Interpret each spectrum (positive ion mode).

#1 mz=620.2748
> 217.1338 100 C13H17N2O+
> 245.1285 37 C14H17N2O2+
> 116.0712 21 C5H10NO2+
> 360.1916 18
> 167.0824 16 C8H11N2O2+
> 261.0909 16
> 233.0961 15
> 185.0924 14 C8H13N2O3+
> 340.1328 13 C15H22N3O4S+
> 263.1401 10 C14H19N2O3+
> 505.2105 7 C27H29N4O6+
> 363.1362 7 C21H19N2O4+
> 120.0809 6 C8H10N+
> 243.0808 5
> 477.2124 5
> 374.1778 4
> 459.2090 4
> 614.9940 4
> 226.8338 4
> 480.0860 4
> 335.1418 3
> 280.3049 3
> 163.9701 3
> 102.0552 3
> 104.9339 3
-> Ion C29H42N5O8S+, likely [M+H]+ of C29H41N5O8S; structure open. Likely class: Polypeptides. (p = 0.98). RT = 331 s.
Chance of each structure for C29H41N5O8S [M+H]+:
  CSCCC(NC(=O)C(N)CCC(=O)O)C(=O)N1CCCC1C(=O)NC(Cc1ccccc1)C(=O)N1CCCC1C(=O)O (in silico) 0.23
  none of these 0.77

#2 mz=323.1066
> 323.1064 100 C15H19N2O4S+ precursor
> 229.0976 17 C13H13N2O2+ (C2H6O2S lost)
> 133.0320 10 C5H9O2S+
> 174.0551 10 C10H8NO2+
> 164.0709 8 C9H10NO2+
> 277.0996 8
> 102.0555 6 C4H8NO2+
> 191.0820 6 C10H11N2O2+
> 104.0536 5 C4H10NS+
> 94.0658 4 C6H8N+
> 87.0270 3 C4H7S+
> 176.0734 3
> 130.0688 3 C6H12NS+
> 234.0583 3 C12H12NO2S+ (C3H7NO2 lost)
> 146.0601 2 C9H8NO+
> 192.0658 2 C10H10NO3+
> 309.2896 2
> 148.0404 2 C8H6NO2+
> 102.0377 2 C4H8NS+
> 75.0270 2 C3H7S+
> 309.2545 2
> 93.0579 2
> 138.0913 1 C8H12NO+
> 84.0816 1 C5H10N+
> 86.0973 1 C5H12N+
> 92.0502 1 C6H6N+
> 203.0821 1 C11H11N2O2+
> 308.3850 1
> 89.0426 1 C4H9S+
> 223.1688 1
> 125.1150 1
> 275.1023 1
-> Tentative composition C15H19N2O4S+. (p = 0.69). RT = 244 s

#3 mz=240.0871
> 180.0658 100 C9H10NO3+ (C2H4O2 lost)
> 204.0659 61 C11H10NO3+ (2 H2O lost)
> 118.0656 37 C8H8N+
> 240.0870 26 C11H14NO5+ precursor
> 222.0762 16 C11H12NO4+ (H2O lost)
> 194.0813 16 C10H12NO3+ (CH2O2 lost)
> 162.0553 11 C9H8NO2+ (C2H6O3 lost)
> 176.0708 9 C10H10NO2+ (CH2O2 + H2O lost)
> 138.0558 7 C7H8NO2+
> 132.0811 5 C9H10N+
> 160.0762 4 C10H10NO+ (CH4O4 lost)
> 120.0447 4
> 148.0395 4
> 116.0712 3
> 110.0719 3
> 136.0755 3
> 144.0446 2
-> Ion C11H14NO5+, likely [M+H]+ of C11H13NO5; structure open. (p = 0.96). RT = 167 s

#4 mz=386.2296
> 386.2291 100 C18H32N3O6+ precursor
> 110.0718 26 C5H8N3+
> 340.2238 23 C17H30N3O4+ (CH2O2 lost)
> 156.0768 11 C6H10N3O2+
> 112.0875 4 C5H10N3+
> 95.0611 4 C5H7N2+
> 342.2401 2 C17H32N3O4+ (CO2 lost)
> 83.0615 2 C4H7N2+
> 309.2583 2
> 116.0714 2
> 341.2086 1
> 133.0323 1
> 150.0553 1
> 84.0818 1
> 308.1865 1
> 340.2571 1
> 247.0678 1
-> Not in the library, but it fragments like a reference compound (CCCCCC(C)NC(Cc1cnc[nH]1)C(=O)O) offset by +132.0423 = +C5H8O4. Likely C18H31N3O6, observed as [M+H]+. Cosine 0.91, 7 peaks. RT = 184 s

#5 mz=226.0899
> 152.0708 100 C8H10NO2+ (C3H6S lost)
> 133.0321 46 C5H9O2S+ (C6H7N lost)
> 226.0896 20 C11H16NO2S+ precursor
> 87.0269 8 C4H7S+
> 108.0814 7 C7H10N+
> 162.0081 5
> 124.0760 4 C7H10NO+
> 84.9605 4
> 107.0734 4
> 79.0549 3
> 180.0843 3
> 94.0657 3
> 143.9969 3
> 134.0969 3
> 106.0656 2
> 192.1024 2
-> Formula only (level 4): C11H15NO2S, [M+H]+. RT = 281 s

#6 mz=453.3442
> 453.3441 100 C24H45N4O4+ precursor
> 435.3336 34 C24H43N4O3+ (H2O lost)
> 209.1651 26 C12H21N2O+
> 210.1493 23 C12H20NO2+
> 100.1127 22 C6H14N+
> 226.1919 10 C12H24N3O+
> 336.2290 9 C18H30N3O3+
> 182.1542 7 C11H20NO+
> 326.2803 4 C18H36N3O2+
> 139.0870 3 C7H11N2O+
> 83.0863 2 C6H11+
> 128.0706 2 C6H10NO2+
> 111.0447 2 C6H7O2+
> 228.1601 2 C12H22NO3+
> 227.1760 1 C12H23N2O2+
> 335.2452 1 C18H31N4O2+
> 417.3246 1
> 308.2696 1
> 116.0711 1
> 210.1292 1
> 272.1032 1
> 227.0817 1
> 127.0870 1
> 192.1388 1
> 91.9212 1
> 309.2492 1
> 91.9261 1
> 444.3542 1
> 140.0707 1
-> Ion formula C24H45N4O4+; adduct and structure open. (p = 1.00). RT = 263 s

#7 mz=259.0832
> 259.0829 100 C12H11N4O3+ precursor
> 232.0720 12 C11H10N3O3+ (HCN lost)
> 188.0823 11 C10H10N3O+ (C2HNO2 lost)
> 216.0771 3 C11H10N3O2+ (HNCO lost)
> 214.0613 2 C11H8N3O2+ (CH3NO lost)
> 170.0716 2 C10H8N3+ (C2H3NO3 lost)
> 241.0723 1 C12H9N4O2+ (H2O lost)
> 231.0884 1 C11H11N4O2+ (CO lost)
> 234.0874 1
> 215.0560 1
> 190.0975 1
> 118.0871 1
-> Ion C12H11N4O3+, likely [M+H]+ of C12H10N4O3; structure open. (p = 0.97). RT = 212 s.
Chance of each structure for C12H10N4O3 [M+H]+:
  8-methoxy-7-methyl-1H-benzo[g]pteridine-2,4-dione, COc1cc2nc3[nH]c(=O)[nH]c(=O)c3nc2cc1C 0.10
  11-hydroxylumichrome, Cc1cc2nc3[nH]c(=O)[nH]c(=O)c3nc2cc1CO 0.07
  none of these 0.83

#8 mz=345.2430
> 327.2321 100 C22H31O2+ (H2O lost)
> 253.1952 83 C19H25+ (C3H8O3 lost)
> 159.1170 31 C12H15+
> 281.2267 26
> 345.2426 24 C22H33O3+ precursor
> 271.2063 21 C19H27O+ (C3H6O2 lost)
> 173.1325 19 C13H17+
> 161.1326 18 C12H17+
> 309.2216 18 C22H29O+ (2 H2O lost)
> 299.2364 16
> 171.1175 14 C13H15+
> 145.1018 13 C11H13+
> 147.1172 13 C11H15+
> 133.1015 13 C10H13+
> 121.1014 11 C9H13+
> 157.1012 10 C12H13+
> 131.0858 9 C10H11+
> 107.0864 9 C8H11+
> 251.1792 9
> 119.0859 8 C9H11+
> 105.0705 8 C8H9+
> 185.1328 8 C14H17+
> 109.1017 8 C8H13+
> 81.0707 7 C6H9+
> 135.1175 7 C10H15+
> 199.1488 7
> 95.0866 7 C7H11+
> 291.2122 6
> 225.1639 6
> 197.1336 6 C15H17+
> 179.1068 6 C11H15O2+
> 149.1325 6 C11H17+
> 175.1481 5 C13H19+
> 213.1634 5
> 315.2325 5
> 245.1539 5 C16H21O2+
-> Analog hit: androstanedione | CC12CCC3C(CCC4CC(=O)CCC43C)C1CCC2=O | [M+H]+ | delta +56.0262 | +C3H4O. So [M+H]+ of C22H32O3. The scaffold is a hypothesis. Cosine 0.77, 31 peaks. RT = 372 s

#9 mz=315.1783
> 315.1783 100 C12H23N6O4+ precursor
> 272.1718 100 C11H22N5O3+ (HNCO lost)
> 298.1514 54 C12H20N5O4+ (NH3 lost)
> 116.0712 40 C5H10NO2+
> 175.1192 33 C6H15N4O2+
> 145.0763 25 C9H9N2+
> 218.1256 25 C7H16N5O3+ (C5H7NO lost)
> 200.1139 24
> 239.1031 20
> 255.1467 18 C11H19N4O3+ (CH4N2O lost)
> 115.0873 18 C5H11N2O+
> 183.0874 15 C7H11N4O2+
> 213.1233 14 C10H17N2O3+
> 112.0877 14 C5H10N3+
> 201.0989 12 C7H13N4O3+
> 254.1620 11 C11H20N5O2+ (CH3NO2 lost)
> 157.1090 11 C6H13N4O+
> 158.0930 10 C6H12N3O2+
> 89.0428 9
> 84.0814 8 C5H10N+
> 141.0662 7 C6H9N2O2+
> 297.0941 7
> 274.0909 6
> 140.0817 6 C6H10N3O+
> 98.0609 6 C5H8NO+
> 238.1193 6 C11H16N3O3+ (CH7N3O lost)
> 185.0419 5
> 279.1906 5
> 309.3683 5
> 283.0786 4
> 272.1420 4
> 110.0719 4 C5H8N3+
> 195.1137 4
> 114.0915 3
> 133.0322 3
> 115.0647 3
-> Ion C12H23N6O4+, likely [M+H]+ of C12H22N6O4; structure open. Likely class: Polypeptides. (p = 0.98). RT = 43 s

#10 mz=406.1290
> 234.0762 100 C12H12NO4+
> 173.0600 84 C11H9O2+
> 216.0660 74 C12H10NO3+
> 138.0551 31 C7H8NO2+
> 223.0755 24 C15H11O2+
> 251.0701 17 C16H11O3+
> 147.0443 16 C9H7O2+
> 120.0451 14 C7H6NO+
> 207.0808 12 C15H11O+
> 133.0287 11 C8H5O2+
> 269.0822 9 C16H13O4+
> 254.0579 9
> 188.0716 7 C11H10NO2+
> 309.3457 5
> 388.1202 5 C23H18NO5+ (H2O lost)
> 97.0292 4
> 164.0349 4
> 94.0665 3
> 118.0508 3
> 370.2506 3
> 309.3762 3
> 365.2338 3
> 145.8999 3
> 188.1894 3
> 131.1151 2
> 167.9361 2
-> Ion C23H20NO6+, likely [M+H]+ of C23H19NO6; structure open. (p = 0.87). RT = 394 s

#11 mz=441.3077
> 215.1393 100 C10H19N2O3+
> 86.0972 25 C5H12N+
> 183.1495 15 C10H19N2O+
> 211.1439 12 C11H19N2O2+
> 199.1806 10 C11H23N2O+
> 231.1707 5 C11H23N2O3+
> 227.1762 5 C12H23N2O2+
> 441.3049 4 C22H41N4O5+ precursor
> 169.1340 3
> 116.0714 3
> 230.1149 2
> 90.9775 2
-> Ion C22H41N4O5+, likely [M+H]+ of C22H40N4O5; structure open. (p = 0.98). RT = 333 s.
Chance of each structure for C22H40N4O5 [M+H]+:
  CC(C)CC(N)C(=O)NC(CC(C)C)C(=O)N1CCCC1C(=O)NC(C(=O)O)C(C)C (in silico) 0.05
  CCC(C)C(NC(=O)C(N)CC(C)C)C(=O)N1CCCC1C(=O)NC(C(=O)O)C(C)C (in silico) 0.03
  CCC(C)C(N)C(=O)NC(CC(C)C)C(=O)N1CCCC1C(=O)NC(C(=O)O)C(C)C (in silico) 0.03
  none of these 0.89

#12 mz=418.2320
> 418.2318 100 C20H33N3NaO5+ precursor
> 321.1786 38 C15H26N2NaO4+ (C5H7NO lost)
> 138.0528 17 C5H9NNaO2+
> 224.1254 11 C7H18N3O5+
> 235.1054 6 C10H16N2NaO3+
> 303.0775 2
> 309.2950 2
> 180.1044 2
> 231.1228 2 C11H19O5+
> 90.9776 2
> 116.0711 2 C5H10NO2+
> 282.9065 2
> 377.2338 2
> 293.1134 2 C14H17N2O5+
> 200.0213 1
> 303.1699 1
> 230.2231 1
> 266.8045 1
> 135.0942 1
-> Ion C20H33N3NaO5+, likely [M+Na]+ of C20H33N3O5; structure open. Likely class: Polypeptides. (p = 0.94). RT = 297 s.
Chance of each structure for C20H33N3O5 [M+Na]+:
  CCCC(=O)NC(C(=O)N1CCCC1C(=O)N1CCCC1C(=O)O)C(C)CC (in silico) 0.14
  CCC(C)C(=O)NC(C(=O)N1CCCC1C(=O)N1CCCC1C(=O)O)C(C)C (in silico) 0.04
  CCC(C)C(NC(=O)C(C)C)C(=O)N1CCCC1C(=O)N1CCCC1C(=O)O (in silico) 0.03
  none of these 0.79

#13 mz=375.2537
> 339.2323 100 C23H31O2+ (2 H2O lost)
> 321.2220 36 C23H29O+ (3 H2O lost)
> 357.2430 34 C23H33O3+ (H2O lost)
> 95.0862 14 C7H11+
> 157.1015 12 C12H13+
> 252.1872 12 C19H24+•
> 270.1984 10
> 211.1487 10 C16H19+
> 303.2114 8 C23H27+ (H8O4 lost)
> 311.2375 7 C22H31O+ (CH2O2 + H2O lost)
> 297.1859 7 C20H25O2+ (C3H10O2 lost)
> 297.2226 5
> 375.2547 5 C23H35O4+ precursor
> 293.2277 5 C22H29+ (CH6O4 lost)
> 145.1019 5 C11H13+
> 197.1337 4 C15H17+
> 199.1489 4 C15H19+
> 279.2119 4
> 133.1019 4 C10H13+
> 171.1181 4 C13H15+
> 109.1018 4
> 283.1711 4
> 239.1439 4
> 155.0866 3 C12H11+
> 245.1528 3
> 227.1438 3 C16H19O+
> 159.1174 3 C12H15+
> 215.1437 3 C15H19O+
> 161.1327 3
> 339.1898 3
> 81.0708 3 C6H9+
> 250.1076 3
> 209.1339 3
> 131.0863 3 C10H11+
> 269.1897 3
> 251.1437 3
-> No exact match. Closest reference: 3alpha,6beta,7beta,12alpha-Tetrahydroxy-5beta-cholan-24-oic Acid, CC(CCC(=O)O)C1CCC2C3C(O)C(O)C4CC(O)CCC4(C)C3CC(O)C12C ([M+H-2H2O]+ 389.2686), shifted by -14.0157 (-CH2). That gives C23H35O4+. The link is tentative. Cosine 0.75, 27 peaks. RT = 342 s

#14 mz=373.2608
> 144.0810 100 C10H10N+
> 274.1917 61 C16H24N3O+ (C5H9NO lost)
> 161.1075 35 C10H13N2+
> 373.2602 31 C21H33N4O2+ precursor
> 86.0971 27 C5H12N+
> 213.1602 24 C11H21N2O2+
> 356.2341 10 C21H30N3O2+ (NH3 lost)
> 100.0763 8 C5H10NO+
> 196.1333 7 C11H18NO2+
> 195.1500 5 C11H19N2O+
> 167.1543 4
> 309.3055 2
-> Ion C21H33N4O2+, likely [M+H]+ of C21H32N4O2; structure open. (p = 0.95). RT = 321 s

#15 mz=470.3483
> 399.2896 100 C26H39O3+ (H9NO3 lost)
> 381.2792 96 C26H37O2+ (H11NO4 lost)
> 417.3006 49 C26H41O4+ (2 H2O + NH3 lost)
> 363.2685 25
> 355.2640 17 C24H35O2+
> 261.1852 16
> 247.1700 13 C16H23O2+
> 177.1272 11 C12H17O+
> 107.0860 11 C8H11+
> 257.1905 11 C18H25O+
> 185.1323 11 C14H17+
> 133.1015 10 C10H13+
> 225.1638 9 C17H21+
> 211.1490 9 C16H19+
> 187.1486 9 C14H19+
> 119.0857 9 C9H11+
> 159.1171 8 C12H15+
> 203.1434 7 C14H19O+
> 147.1169 7 C11H15+
> 145.1012 7 C11H13+
> 243.1750 6 C17H23O+
> 173.1328 6 C13H17+
> 223.1693 6 C14H23O2+
> 95.0861 6 C7H11+
> 239.1799 6 C18H23+
> 161.1325 5 C12H17+
> 235.1691 5 C15H23O2+
> 207.1380 5 C13H19O2+
> 171.1172 5 C13H15+
> 199.1485 5 C15H19+
> 121.1019 5 C9H13+
> 183.1169 5 C14H15+
> 109.1014 5 C8H13+
> 81.0705 5 C6H9+
> 135.1173 4 C10H15+
> 201.1633 4
-> Ion C26H48NO6+, likely [M+NH4]+ of C26H44O6; structure open. (p = 0.97). RT = 419 s.
Chance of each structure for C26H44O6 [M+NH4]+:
  CCC1C(O)C2C(CC(O)C3(C)C2CC(O)C3C(C)CCC(=O)O)C2(C)CCC(O)CC12 0.10
  CCC1C(O)C2C(CC(O)C3(C)C(CCC(CO)C(=O)O)CCC23)C2(C)CCC(O)CC12 0.03
  CCC1C(O)C2C(CC(O)C3(C)C(C(C)CC(O)C(=O)O)CCC23)C2(C)CCC(O)CC12 0.03
  CC(O)C1C(O)C2C(CC(O)C3(C)C(C(C)CCC(=O)O)CCC23)C2(C)CCC(O)CC12 (in silico) 0.03
  none of these 0.81

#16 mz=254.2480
> 254.2479 100 C16H32NO+ precursor
> 224.2377 15 C15H30N+ (CH2O lost)
> 236.2379 13 C16H30N+ (H2O lost)
> 81.0705 6 C6H9+
> 95.0862 5 C7H11+
> 83.0862 4 C6H11+
> 79.0549 4 C6H7+
> 82.0657 4 C5H8N+
> 93.0705 4 C7H9+
> 121.1016 3 C9H13+
> 135.1162 2
> 97.1016 2 C7H13+
> 188.9789 2
> 161.1943 2
-> Ion formula C16H32NO+; adduct and structure open. (p = 0.99). RT = 485 s

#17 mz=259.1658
> 118.0867 100 C5H12NO2+
> 114.0918 46 C6H12NO+
> 101.0603 41 C5H9O2+
> 100.0763 20 C5H10NO+
> 142.0866 12 C7H12NO2+
-> Ion C12H23N2O4+, likely [M+H]+ of C12H22N2O4; structure open. Likely class: Carboxylic acids and derivatives. (p = 0.89). RT = 200 s

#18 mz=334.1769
> 221.0923 100 C11H13N2O3+
> 175.0868 72 C10H11N2O+
> 86.0971 34 C5H12N+
> 203.0816 16 C11H11N2O2+
> 158.0603 16 C10H8NO+
> 130.0656 11 C9H8N+
> 334.1762 10 C17H24N3O4+ precursor
> 159.0916 6 C10H11N2+
> 157.0762 5 C10H9N2+
> 204.0662 5 C11H10NO3+
> 132.0448 4
> 221.1145 3
> 299.1403 3
> 254.1645 3
> 309.2546 3
> 272.1777 2
-> Ion C17H24N3O4+, likely [M+H]+ of C17H23N3O4; structure open. (p = 0.96). RT = 158 s.
Chance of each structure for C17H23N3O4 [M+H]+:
  CC(C)CC(N)C(=O)NC(CC1C(=O)Nc2ccccc21)C(=O)O (in silico) 0.11
  none of these 0.89

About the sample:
Organism: Mus musculus
Instrument: Q Exactive
Preparation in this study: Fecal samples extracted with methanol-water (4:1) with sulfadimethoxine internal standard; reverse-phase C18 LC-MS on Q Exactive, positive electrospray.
Sample: treatment: iron-deficient diet; method: C18 reverse phase, positive ESI, Q Exactive; time: day 96; material: feces; health: healthy; extract: methanol-water (4:1)
Dataset: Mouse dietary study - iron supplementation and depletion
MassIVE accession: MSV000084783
